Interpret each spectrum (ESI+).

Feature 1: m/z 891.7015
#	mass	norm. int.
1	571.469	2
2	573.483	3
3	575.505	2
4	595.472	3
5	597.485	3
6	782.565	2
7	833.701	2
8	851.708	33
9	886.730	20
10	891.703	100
Best ion formula, uncertain: C55H96NaO7+. Retention 531 s.
Fragment ions: 891.703 = C55H96NaO7+ (precursor); 575.505 = C37H67O4+; 573.483 = C35H66NaO4+

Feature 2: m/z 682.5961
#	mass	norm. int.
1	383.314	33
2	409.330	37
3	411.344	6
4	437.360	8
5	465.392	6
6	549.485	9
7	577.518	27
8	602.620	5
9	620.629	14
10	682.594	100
Lipid: TG 38:1 (C41H76O6, [M+NH4]+). Only the total of carbons and double bonds is known. Retention 533 s.
Fragment ions: 682.594 = C41H80NO6+ (precursor); 577.518 = C37H69O4+ (loss of C4H11NO2); 549.485 = C35H65O4+ (loss of C6H15NO2); 465.392 = C29H53O4+; 437.360 = C27H49O4+; 409.330 = C25H45O4+; 383.314 = C23H43O4+

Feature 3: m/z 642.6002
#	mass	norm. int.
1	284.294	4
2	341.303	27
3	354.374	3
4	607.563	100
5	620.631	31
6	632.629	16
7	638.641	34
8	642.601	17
Fragments are those of a diacylglycerol. Mass fits DG 18:0_18:0, C39H76O5, as [M+NH4]+. Retention 536 s.
Fragment ions: 642.601 = C39H80NO5+ (precursor); 607.563 = C39H75O4+ (loss of H2O + NH3); 341.303 = C21H41O3+; 284.294 = C18H38NO+

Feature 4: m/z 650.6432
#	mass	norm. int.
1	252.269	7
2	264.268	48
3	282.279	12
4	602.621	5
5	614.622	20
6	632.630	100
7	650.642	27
Lipid: Cer 18:1;O2/24:0 (C42H83NO3, [M+H]+). Double-bond positions are not determined. Retention 536 s.
Fragment ions: 650.642 = C42H84NO3+ (precursor); 632.630 = C42H82NO2+ (loss of H2O); 614.622 = C42H80NO+ (loss of 2 H2O); 602.621 = C41H80NO+ (loss of CH4O2); 282.279 = C18H36NO+; 264.268 = C18H34N+; 252.269 = C17H34N+

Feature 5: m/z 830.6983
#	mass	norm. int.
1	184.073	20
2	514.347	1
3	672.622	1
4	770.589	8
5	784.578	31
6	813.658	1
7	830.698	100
Lipid: PC O-40:1 (C48H96NO7P, [M+H]+). Retention 539 s.
Fragment ions: 830.698 = C48H97NO7P+ (precursor); 184.073 = C5H15NO4P+

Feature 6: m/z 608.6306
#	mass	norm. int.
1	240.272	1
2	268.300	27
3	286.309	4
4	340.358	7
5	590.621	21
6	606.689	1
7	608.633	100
Ion formula C40H82NO2+; adduct and structure open. Likely class: Fatty Acyls. Retention 540 s.
Fragment ions: 608.633 = C40H82NO2+ (precursor); 590.621 = C40H80NO+ (loss of H2O); 340.358 = C22H46NO+; 286.309 = C18H40NO+; 268.300 = C18H38N+

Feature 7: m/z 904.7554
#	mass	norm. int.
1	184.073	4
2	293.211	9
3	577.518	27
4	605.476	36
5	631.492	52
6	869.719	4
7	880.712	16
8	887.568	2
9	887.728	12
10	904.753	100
Level 3: C55H98O8 | [M+NH4]+ | TG 52:4;O2 or isomer. (triacylglycerol). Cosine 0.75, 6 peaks. Retention 542 s.
Fragment ions: 904.753 = C55H102NO8+ (precursor); 887.728 = C55H99O8+ (loss of NH3); 631.492 = C39H67O6+; 605.476 = C37H65O6+; 577.518 = C37H69O4+; 293.211 = C18H29O3+

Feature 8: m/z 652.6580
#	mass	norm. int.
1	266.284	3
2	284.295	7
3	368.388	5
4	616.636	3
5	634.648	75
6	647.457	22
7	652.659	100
C42H85NO3, [M+H]+: Cer 42:0;O2 or an isomer (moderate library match). (ceramide). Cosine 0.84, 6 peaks. Retention 545 s.
Fragment ions: 652.659 = C42H86NO3+ (precursor); 634.648 = C42H84NO2+ (loss of H2O); 616.636 = C42H82NO+ (loss of 2 H2O); 368.388 = C24H50NO+; 284.295 = C18H38NO+; 266.284 = C18H36N+

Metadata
Run type: pooled QC
Dataset: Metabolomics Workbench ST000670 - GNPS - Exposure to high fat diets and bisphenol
